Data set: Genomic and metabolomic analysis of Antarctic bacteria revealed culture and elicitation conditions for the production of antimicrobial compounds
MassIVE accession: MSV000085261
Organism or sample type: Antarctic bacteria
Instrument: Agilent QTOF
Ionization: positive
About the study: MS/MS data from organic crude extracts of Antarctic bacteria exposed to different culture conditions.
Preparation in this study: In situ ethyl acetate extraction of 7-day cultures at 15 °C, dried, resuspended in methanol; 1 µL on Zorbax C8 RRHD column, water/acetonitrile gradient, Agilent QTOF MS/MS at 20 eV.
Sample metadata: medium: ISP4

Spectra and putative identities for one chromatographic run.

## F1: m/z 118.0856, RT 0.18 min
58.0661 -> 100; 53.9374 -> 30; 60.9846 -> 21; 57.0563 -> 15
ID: The ion is C5H12NO2+. (p = 0.99).
Assigned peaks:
58.0661 = C3H8N+ (C2H4O2 lost)

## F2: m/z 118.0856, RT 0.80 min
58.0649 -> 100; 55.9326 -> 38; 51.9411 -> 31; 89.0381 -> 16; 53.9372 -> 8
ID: The ion is C5H12NO2+. (p = 0.98).
Assigned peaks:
58.0649 = C3H8N+ (C2H4O2 lost)

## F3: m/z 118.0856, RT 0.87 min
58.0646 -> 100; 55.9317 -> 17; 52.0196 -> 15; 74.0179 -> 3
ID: The ion is C5H12NO2+. (p = 0.98).
Assigned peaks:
58.0646 = C3H8N+ (C2H4O2 lost)
52.0196 = C3H2N+ (C2H10O2 lost)

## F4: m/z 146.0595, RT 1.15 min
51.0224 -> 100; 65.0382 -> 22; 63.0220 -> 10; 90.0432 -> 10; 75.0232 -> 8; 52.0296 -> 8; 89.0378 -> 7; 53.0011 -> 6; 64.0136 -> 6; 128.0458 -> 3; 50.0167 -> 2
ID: The ion is C9H8NO+. (p = 1.00).
Assigned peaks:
89.0378 = C7H5+ (C2H3NO lost)
65.0382 = C5H5+ (C4H3NO lost)
63.0220 = C5H3+ (C4H5NO lost)
53.0011 = C3HO+ (C6H7N lost)
51.0224 = C4H3+ (C5H5NO lost)

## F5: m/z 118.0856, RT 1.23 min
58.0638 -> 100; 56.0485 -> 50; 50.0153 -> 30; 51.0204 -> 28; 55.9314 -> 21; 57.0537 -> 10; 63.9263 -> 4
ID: The ion is C5H12NO2+. (p = 0.98).
Assigned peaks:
58.0638 = C3H8N+ (C2H4O2 lost)
56.0485 = C3H6N+ (C2H6O2 lost)

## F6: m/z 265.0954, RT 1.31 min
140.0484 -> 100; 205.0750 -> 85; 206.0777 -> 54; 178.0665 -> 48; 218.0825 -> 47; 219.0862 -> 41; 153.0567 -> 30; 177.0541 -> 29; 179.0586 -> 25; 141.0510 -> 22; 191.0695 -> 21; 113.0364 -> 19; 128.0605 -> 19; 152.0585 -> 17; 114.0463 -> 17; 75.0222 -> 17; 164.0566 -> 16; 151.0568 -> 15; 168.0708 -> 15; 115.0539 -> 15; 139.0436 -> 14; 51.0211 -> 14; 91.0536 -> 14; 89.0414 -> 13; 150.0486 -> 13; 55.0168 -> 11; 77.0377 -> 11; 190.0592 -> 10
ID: Likely formula C16H12N2O2 ([M+H]+, ion C16H13N2O2+). (p = 0.94).
Assigned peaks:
205.0750 = C14H9N2+ (C2H4O2 lost)
179.0586 = C12H7N2+ (C4H6O2 lost)
140.0484 = C10H6N+
115.0539 = C9H7+
91.0536 = C7H7+
77.0377 = C6H5+
55.0168 = C3H3O+
Chance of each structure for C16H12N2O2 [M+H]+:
Perlolyrine, OCc1ccc(-c2nccc3c2[nH]c2ccccc23)o1 21%
2-(1H-indolizino[8,7-b]indol-2-yl)acetic acid, O=C(O)CC1=Cn2ccc3c4ccccc4nc-3c2C1 7%
[2-(9H-pyrido[3,4-b]indol-1-yl)furan-3-yl]methanol, OCc1ccoc1-c1nccc2c1[nH]c1ccccc12 3%
not listed 69%

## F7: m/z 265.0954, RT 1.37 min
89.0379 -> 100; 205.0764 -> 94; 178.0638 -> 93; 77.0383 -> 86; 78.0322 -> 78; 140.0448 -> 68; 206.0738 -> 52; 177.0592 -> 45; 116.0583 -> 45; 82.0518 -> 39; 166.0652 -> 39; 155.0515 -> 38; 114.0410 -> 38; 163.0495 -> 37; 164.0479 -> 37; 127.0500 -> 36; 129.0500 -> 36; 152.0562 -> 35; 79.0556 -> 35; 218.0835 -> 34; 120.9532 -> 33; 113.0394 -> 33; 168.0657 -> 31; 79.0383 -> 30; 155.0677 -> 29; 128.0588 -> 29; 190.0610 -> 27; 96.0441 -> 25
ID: Tentative composition C16H13N2O2+. (p = 0.68).
Assigned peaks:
205.0764 = C14H9N2+ (C2H4O2 lost)
178.0638 = C13H8N+ (C3H5NO2 lost)
166.0652 = C12H8N+ (C4H5NO2 lost)
163.0495 = C8H7N2O2+
127.0500 = C5H7N2O2+
113.0394 = C9H5+
96.0441 = C5H6NO+
89.0379 = C7H5+
79.0556 = C6H7+
78.0322 = C5H4N+
77.0383 = C6H5+
Chance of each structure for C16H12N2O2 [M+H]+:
Perlolyrine, OCc1ccc(-c2nccc3c2[nH]c2ccccc23)o1 33%
not listed 67%

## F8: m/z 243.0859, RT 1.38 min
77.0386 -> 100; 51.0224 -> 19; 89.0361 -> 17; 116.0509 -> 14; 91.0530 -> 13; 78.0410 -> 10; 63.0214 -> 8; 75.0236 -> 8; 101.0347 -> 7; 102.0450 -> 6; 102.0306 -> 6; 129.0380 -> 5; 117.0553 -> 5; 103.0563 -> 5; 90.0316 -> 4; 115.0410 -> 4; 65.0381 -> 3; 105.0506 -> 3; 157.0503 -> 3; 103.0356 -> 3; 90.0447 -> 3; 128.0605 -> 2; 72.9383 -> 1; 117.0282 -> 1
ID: Tentative: lumichrome (C12H10N4O2, [M+H]+), Cc1cc2nc3nc(O)nc(O)c3nc2cc1C, or a close isomer. Class: Organoheterocyclic compounds > Pteridines and derivatives.
Assigned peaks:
101.0347 = C3H5N2O2+
91.0530 = C7H7+
77.0386 = C6H5+
65.0381 = C5H5+
63.0214 = C5H3+
51.0224 = C4H3+

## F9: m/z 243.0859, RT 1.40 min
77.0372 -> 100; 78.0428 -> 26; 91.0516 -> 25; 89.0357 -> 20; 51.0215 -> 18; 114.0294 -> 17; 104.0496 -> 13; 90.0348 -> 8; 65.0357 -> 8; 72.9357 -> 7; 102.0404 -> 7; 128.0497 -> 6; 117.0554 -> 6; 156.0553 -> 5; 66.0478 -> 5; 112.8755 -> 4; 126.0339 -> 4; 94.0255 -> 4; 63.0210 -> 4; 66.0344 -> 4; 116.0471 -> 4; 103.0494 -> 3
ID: Tentative: lumichrome (C12H10N4O2, [M+H]+), Cc1cc2nc3nc(O)nc(O)c3nc2cc1C, or a close isomer. (Organoheterocyclic compounds > Pteridines and derivatives).
Assigned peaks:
156.0553 = C9H6N3+ (C3H5NO2 lost)
128.0497 = C9H6N+
104.0496 = C7H6N+
90.0348 = C6H4N+
89.0357 = C2H5N2O2+
77.0372 = C6H5+
51.0215 = C4H3+

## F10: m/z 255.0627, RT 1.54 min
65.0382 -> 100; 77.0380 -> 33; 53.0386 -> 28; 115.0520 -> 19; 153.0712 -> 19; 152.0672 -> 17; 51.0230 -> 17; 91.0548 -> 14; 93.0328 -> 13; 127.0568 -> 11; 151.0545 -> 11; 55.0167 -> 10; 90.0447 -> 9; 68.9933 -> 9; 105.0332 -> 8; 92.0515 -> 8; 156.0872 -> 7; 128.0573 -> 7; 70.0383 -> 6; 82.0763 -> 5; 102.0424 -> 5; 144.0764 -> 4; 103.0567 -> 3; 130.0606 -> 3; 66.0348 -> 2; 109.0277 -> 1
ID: Likely formula C15H10O4 ([M+H]+, ion C15H11O4+). (p = 0.79).
Assigned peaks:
151.0545 = C12H7+
105.0332 = C7H5O+
93.0328 = C6H5O+
91.0548 = C7H7+
77.0380 = C6H5+
65.0382 = C5H5+
55.0167 = C3H3O+
53.0386 = C4H5+
51.0230 = C4H3+

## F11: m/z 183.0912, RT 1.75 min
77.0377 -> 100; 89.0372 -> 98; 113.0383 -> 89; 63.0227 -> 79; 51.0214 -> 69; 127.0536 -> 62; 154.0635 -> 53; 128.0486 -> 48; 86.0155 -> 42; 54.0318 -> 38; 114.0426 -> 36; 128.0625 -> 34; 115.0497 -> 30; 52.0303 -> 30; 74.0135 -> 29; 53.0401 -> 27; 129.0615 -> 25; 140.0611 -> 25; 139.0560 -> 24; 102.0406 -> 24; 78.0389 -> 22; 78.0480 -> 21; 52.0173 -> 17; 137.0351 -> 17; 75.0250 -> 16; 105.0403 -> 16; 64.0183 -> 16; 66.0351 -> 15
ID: Likely formula C12H10N2 ([M+H]+, ion C12H11N2+). (p = 0.95).
Assigned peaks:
154.0635 = C11H8N+ (CH3N lost)
128.0486 = C9H6N+ (C3H5N lost)
127.0536 = C10H7+ (C2H4N2 lost)
113.0383 = C9H5+ (C3H6N2 lost)
89.0372 = C7H5+ (C5H6N2 lost)
77.0377 = C6H5+
66.0351 = C4H4N+
64.0183 = C4H2N+
63.0227 = C5H3+
52.0173 = C3H2N+
51.0214 = C4H3+

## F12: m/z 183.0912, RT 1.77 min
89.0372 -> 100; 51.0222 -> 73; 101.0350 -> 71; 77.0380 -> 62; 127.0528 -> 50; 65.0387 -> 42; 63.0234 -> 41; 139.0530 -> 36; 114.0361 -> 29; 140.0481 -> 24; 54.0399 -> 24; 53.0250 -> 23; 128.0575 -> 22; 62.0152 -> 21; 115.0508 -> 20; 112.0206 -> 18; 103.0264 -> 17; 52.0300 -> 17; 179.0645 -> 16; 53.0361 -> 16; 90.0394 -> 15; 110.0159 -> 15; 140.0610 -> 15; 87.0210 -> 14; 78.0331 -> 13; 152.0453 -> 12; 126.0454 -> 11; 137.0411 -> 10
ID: Likely formula C12H10N2 ([M+H]+, ion C12H11N2+). (p = 0.95).
Assigned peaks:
140.0481 = C10H6N+ (C2H5N lost)
139.0530 = C11H7+ (CH4N2 lost)
127.0528 = C10H7+ (C2H4N2 lost)
89.0372 = C7H5+ (C5H6N2 lost)
78.0331 = C5H4N+
77.0380 = C6H5+
65.0387 = C5H5+
63.0234 = C5H3+
51.0222 = C4H3+

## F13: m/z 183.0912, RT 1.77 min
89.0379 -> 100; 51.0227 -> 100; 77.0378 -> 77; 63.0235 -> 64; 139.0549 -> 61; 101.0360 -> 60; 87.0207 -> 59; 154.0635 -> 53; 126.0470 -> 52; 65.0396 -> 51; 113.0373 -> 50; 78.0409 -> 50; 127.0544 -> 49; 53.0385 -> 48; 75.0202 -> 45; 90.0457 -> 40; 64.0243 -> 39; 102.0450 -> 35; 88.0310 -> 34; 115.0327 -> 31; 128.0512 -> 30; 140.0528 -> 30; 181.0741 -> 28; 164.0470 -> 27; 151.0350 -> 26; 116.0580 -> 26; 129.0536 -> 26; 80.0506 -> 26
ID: Likely formula C12H10N2 ([M+H]+, ion C12H11N2+). (p = 0.97).
Assigned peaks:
154.0635 = C11H8N+ (CH3N lost)
139.0549 = C11H7+ (CH4N2 lost)
127.0544 = C10H7+ (C2H4N2 lost)
113.0373 = C9H5+ (C3H6N2 lost)
89.0379 = C7H5+ (C5H6N2 lost)
80.0506 = C5H6N+
77.0378 = C6H5+
65.0396 = C5H5+
63.0235 = C5H3+
53.0385 = C4H5+
51.0227 = C4H3+
Chance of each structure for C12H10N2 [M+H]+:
5,10-dihydrophenazine, c1ccc2c(c1)Nc1ccccc1N2 7%
9H-carbazol-3-amine, Nc1ccc2[nH]c3ccccc3c2c1 5%
not listed 88%

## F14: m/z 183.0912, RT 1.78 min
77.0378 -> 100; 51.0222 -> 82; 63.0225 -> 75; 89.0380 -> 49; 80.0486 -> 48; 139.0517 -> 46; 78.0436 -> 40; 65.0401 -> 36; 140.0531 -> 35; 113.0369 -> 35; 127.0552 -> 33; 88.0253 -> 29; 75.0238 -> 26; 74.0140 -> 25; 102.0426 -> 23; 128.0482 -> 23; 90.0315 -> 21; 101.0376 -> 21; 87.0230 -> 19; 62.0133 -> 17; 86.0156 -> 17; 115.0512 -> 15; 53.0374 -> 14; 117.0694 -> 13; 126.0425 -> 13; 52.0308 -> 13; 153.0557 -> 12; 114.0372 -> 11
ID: Likely formula C12H10N2 ([M+H]+, ion C12H11N2+). (p = 0.98).
Assigned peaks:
128.0482 = C9H6N+ (C3H5N lost)
127.0552 = C10H7+ (C2H4N2 lost)
117.0694 = C9H9+ (C3H2N2 lost)
113.0369 = C9H5+ (C3H6N2 lost)
101.0376 = C8H5+ (C4H6N2 lost)
89.0380 = C7H5+ (C5H6N2 lost)
80.0486 = C5H6N+
77.0378 = C6H5+
63.0225 = C5H3+
53.0374 = C4H5+
51.0222 = C4H3+
Chance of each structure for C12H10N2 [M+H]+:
5,10-dihydrophenazine, c1ccc2c(c1)Nc1ccccc1N2 7%
9H-carbazol-3-amine, Nc1ccc2[nH]c3ccccc3c2c1 5%
not listed 88%

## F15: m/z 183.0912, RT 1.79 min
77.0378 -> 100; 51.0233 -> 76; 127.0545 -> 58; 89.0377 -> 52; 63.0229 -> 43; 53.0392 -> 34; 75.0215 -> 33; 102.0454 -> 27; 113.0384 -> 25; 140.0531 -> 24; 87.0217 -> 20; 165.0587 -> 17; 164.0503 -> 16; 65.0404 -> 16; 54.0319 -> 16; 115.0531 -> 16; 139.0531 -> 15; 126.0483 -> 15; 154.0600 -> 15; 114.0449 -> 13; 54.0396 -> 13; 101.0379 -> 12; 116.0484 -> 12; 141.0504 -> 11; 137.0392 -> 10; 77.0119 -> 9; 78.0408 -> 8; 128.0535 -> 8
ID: Likely formula C12H10N2 ([M+H]+, ion C12H11N2+). (p = 0.97).
Assigned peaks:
139.0531 = C11H7+ (CH4N2 lost)
127.0545 = C10H7+ (C2H4N2 lost)
116.0484 = C8H6N+ (C4H5N lost)
115.0531 = C9H7+ (C3H4N2 lost)
113.0384 = C9H5+ (C3H6N2 lost)
101.0379 = C8H5+ (C4H6N2 lost)
89.0377 = C7H5+ (C5H6N2 lost)
77.0378 = C6H5+
77.0119 = C4HN2+
63.0229 = C5H3+
53.0392 = C4H5+
51.0233 = C4H3+
Chance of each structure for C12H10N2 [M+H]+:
5,10-dihydrophenazine, c1ccc2c(c1)Nc1ccccc1N2 7%
9H-carbazol-3-amine, Nc1ccc2[nH]c3ccccc3c2c1 5%
not listed 88%

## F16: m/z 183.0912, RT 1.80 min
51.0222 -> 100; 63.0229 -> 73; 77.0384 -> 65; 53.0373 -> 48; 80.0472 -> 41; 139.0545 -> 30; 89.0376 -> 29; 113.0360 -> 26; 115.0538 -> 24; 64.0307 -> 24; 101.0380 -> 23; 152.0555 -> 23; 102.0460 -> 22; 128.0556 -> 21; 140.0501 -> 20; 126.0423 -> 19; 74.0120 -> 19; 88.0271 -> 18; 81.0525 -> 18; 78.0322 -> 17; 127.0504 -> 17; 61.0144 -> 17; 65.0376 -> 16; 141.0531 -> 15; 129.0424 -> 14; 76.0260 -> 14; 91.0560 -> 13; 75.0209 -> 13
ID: Likely formula C12H10N2 ([M+H]+, ion C12H11N2+). (p = 0.95).
Assigned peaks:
140.0501 = C10H6N+ (C2H5N lost)
139.0545 = C11H7+ (CH4N2 lost)
115.0538 = C9H7+ (C3H4N2 lost)
101.0380 = C8H5+ (C4H6N2 lost)
89.0376 = C7H5+ (C5H6N2 lost)
78.0322 = C5H4N+
77.0384 = C6H5+
65.0376 = C5H5+
63.0229 = C5H3+
53.0373 = C4H5+
51.0222 = C4H3+
Chance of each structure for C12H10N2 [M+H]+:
5,10-dihydrophenazine, c1ccc2c(c1)Nc1ccccc1N2 20%
9H-carbazol-3-amine, Nc1ccc2[nH]c3ccccc3c2c1 5%
not listed 75%

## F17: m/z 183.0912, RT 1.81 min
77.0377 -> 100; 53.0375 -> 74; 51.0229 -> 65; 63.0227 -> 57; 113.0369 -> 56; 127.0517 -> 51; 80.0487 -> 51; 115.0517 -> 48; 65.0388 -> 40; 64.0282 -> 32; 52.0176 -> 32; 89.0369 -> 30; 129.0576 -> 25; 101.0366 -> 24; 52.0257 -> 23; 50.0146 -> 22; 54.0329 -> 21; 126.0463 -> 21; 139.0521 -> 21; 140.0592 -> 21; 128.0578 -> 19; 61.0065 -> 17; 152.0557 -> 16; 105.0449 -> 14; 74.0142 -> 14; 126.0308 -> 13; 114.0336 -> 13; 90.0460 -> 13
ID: Likely formula C12H10N2 ([M+H]+, ion C12H11N2+). (p = 0.93).
Assigned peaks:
113.0369 = C9H5+ (C3H6N2 lost)
105.0449 = C6H5N2+ (C6H6 lost)
89.0369 = C7H5+ (C5H6N2 lost)
80.0487 = C5H6N+
77.0377 = C6H5+
65.0388 = C5H5+
63.0227 = C5H3+
54.0329 = C3H4N+
53.0375 = C4H5+
52.0176 = C3H2N+
51.0229 = C4H3+
Chance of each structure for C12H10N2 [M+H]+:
5,10-dihydrophenazine, c1ccc2c(c1)Nc1ccccc1N2 25%
4-N-phenylcyclohexa-2,5-diene-1,4-diimine, N=C1C=CC(=Nc2ccccc2)C=C1 4%
9H-carbazol-3-amine, Nc1ccc2[nH]c3ccccc3c2c1 4%
not listed 67%

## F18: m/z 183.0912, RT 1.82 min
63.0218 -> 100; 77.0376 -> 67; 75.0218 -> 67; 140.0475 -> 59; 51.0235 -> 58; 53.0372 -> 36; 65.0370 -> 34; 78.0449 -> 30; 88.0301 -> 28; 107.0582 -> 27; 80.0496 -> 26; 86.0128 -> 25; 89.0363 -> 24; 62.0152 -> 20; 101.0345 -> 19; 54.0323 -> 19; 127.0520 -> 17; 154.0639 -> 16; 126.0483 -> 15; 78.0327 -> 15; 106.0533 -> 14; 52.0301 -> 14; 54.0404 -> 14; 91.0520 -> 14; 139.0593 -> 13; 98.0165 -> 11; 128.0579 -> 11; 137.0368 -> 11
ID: Likely formula C12H10N2 ([M+H]+, ion C12H11N2+). (p = 0.95).
Assigned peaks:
154.0639 = C11H8N+ (CH3N lost)
140.0475 = C10H6N+ (C2H5N lost)
80.0496 = C5H6N+
78.0327 = C5H4N+
77.0376 = C6H5+
65.0370 = C5H5+
63.0218 = C5H3+
54.0323 = C3H4N+
53.0372 = C4H5+
51.0235 = C4H3+
Chance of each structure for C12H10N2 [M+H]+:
5,10-dihydrophenazine, c1ccc2c(c1)Nc1ccccc1N2 7%
9H-carbazol-3-amine, Nc1ccc2[nH]c3ccccc3c2c1 5%
not listed 88%

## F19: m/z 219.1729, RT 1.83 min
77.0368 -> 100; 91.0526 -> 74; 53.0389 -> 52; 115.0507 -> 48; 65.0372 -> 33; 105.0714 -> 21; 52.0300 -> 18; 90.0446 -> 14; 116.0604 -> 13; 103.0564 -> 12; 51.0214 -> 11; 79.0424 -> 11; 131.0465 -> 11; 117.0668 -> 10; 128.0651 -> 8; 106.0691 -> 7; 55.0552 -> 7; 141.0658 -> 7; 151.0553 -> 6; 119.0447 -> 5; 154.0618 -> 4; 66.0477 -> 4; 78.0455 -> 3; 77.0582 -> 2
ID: The ion is C15H23O+. (p = 0.99).
Assigned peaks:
91.0526 = C7H7+
77.0368 = C6H5+
65.0372 = C5H5+
55.0552 = C4H7+
53.0389 = C4H5+
51.0214 = C4H3+

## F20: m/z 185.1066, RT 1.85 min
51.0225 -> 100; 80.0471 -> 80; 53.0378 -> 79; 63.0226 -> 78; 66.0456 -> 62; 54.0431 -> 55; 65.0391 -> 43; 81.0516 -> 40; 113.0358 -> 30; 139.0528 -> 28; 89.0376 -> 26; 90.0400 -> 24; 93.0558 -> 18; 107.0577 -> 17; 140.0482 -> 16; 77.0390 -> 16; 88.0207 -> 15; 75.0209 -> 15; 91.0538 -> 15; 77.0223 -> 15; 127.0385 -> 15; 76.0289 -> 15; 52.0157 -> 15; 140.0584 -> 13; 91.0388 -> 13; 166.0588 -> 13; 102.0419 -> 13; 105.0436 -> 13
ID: Likely formula C12H12N2 ([M+H]+, ion C12H13N2+). (p = 0.96).
Assigned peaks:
140.0482 = C10H6N+ (C2H7N lost)
139.0528 = C11H7+ (CH6N2 lost)
105.0436 = C6H5N2+ (C6H8 lost)
91.0538 = C7H7+ (C5H6N2 lost)
89.0376 = C7H5+ (C5H8N2 lost)
77.0390 = C6H5+
65.0391 = C5H5+
63.0226 = C5H3+
53.0378 = C4H5+
51.0225 = C4H3+

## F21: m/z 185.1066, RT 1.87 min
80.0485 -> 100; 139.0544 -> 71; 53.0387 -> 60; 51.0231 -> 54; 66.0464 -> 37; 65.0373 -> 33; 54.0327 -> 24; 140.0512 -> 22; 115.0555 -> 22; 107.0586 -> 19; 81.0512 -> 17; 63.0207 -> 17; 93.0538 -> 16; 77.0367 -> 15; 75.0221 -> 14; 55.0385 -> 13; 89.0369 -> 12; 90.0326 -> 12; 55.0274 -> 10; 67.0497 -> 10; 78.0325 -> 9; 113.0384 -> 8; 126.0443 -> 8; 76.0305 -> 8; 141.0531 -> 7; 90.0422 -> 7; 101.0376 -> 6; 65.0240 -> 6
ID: Likely formula C12H12N2 ([M+H]+, ion C12H13N2+). (p = 0.97).
Assigned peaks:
139.0544 = C11H7+ (CH6N2 lost)
115.0555 = C9H7+ (C3H6N2 lost)
113.0384 = C9H5+ (C3H8N2 lost)
107.0586 = C6H7N2+ (C6H6 lost)
101.0376 = C8H5+ (C4H8N2 lost)
90.0326 = C6H4N+ (C6H9N lost)
89.0369 = C7H5+ (C5H8N2 lost)
80.0485 = C5H6N+
78.0325 = C5H4N+
77.0367 = C6H5+
65.0373 = C5H5+
55.0274 = C2H3N2+
54.0327 = C3H4N+
53.0387 = C4H5+
51.0231 = C4H3+

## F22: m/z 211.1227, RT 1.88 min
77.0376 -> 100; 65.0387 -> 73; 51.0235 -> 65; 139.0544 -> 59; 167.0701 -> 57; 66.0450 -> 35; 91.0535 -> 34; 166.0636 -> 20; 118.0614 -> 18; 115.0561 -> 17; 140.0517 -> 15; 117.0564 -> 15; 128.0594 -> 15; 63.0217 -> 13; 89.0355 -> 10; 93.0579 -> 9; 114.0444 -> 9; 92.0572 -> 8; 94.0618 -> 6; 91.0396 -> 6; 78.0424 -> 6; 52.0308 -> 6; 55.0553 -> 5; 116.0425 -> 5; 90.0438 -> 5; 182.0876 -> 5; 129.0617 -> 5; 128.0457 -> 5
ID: Likely formula C14H14N2 ([M+H]+, ion C14H15N2+). (p = 0.88).
Assigned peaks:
166.0636 = C12H8N+ (C2H7N lost)
139.0544 = C11H7+ (C3H8N2 lost)
91.0535 = C7H7+
77.0376 = C6H5+
65.0387 = C5H5+
63.0217 = C5H3+
55.0553 = C4H7+
51.0235 = C4H3+
Chance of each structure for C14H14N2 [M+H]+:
N,N-diphenylaziridin-1-amine, c1ccc(N(c2ccccc2)N2CC2)cc1 7%
2-ethenyl-1,1-diphenylhydrazine, C=CNN(c1ccccc1)c1ccccc1 5%
not listed 88%
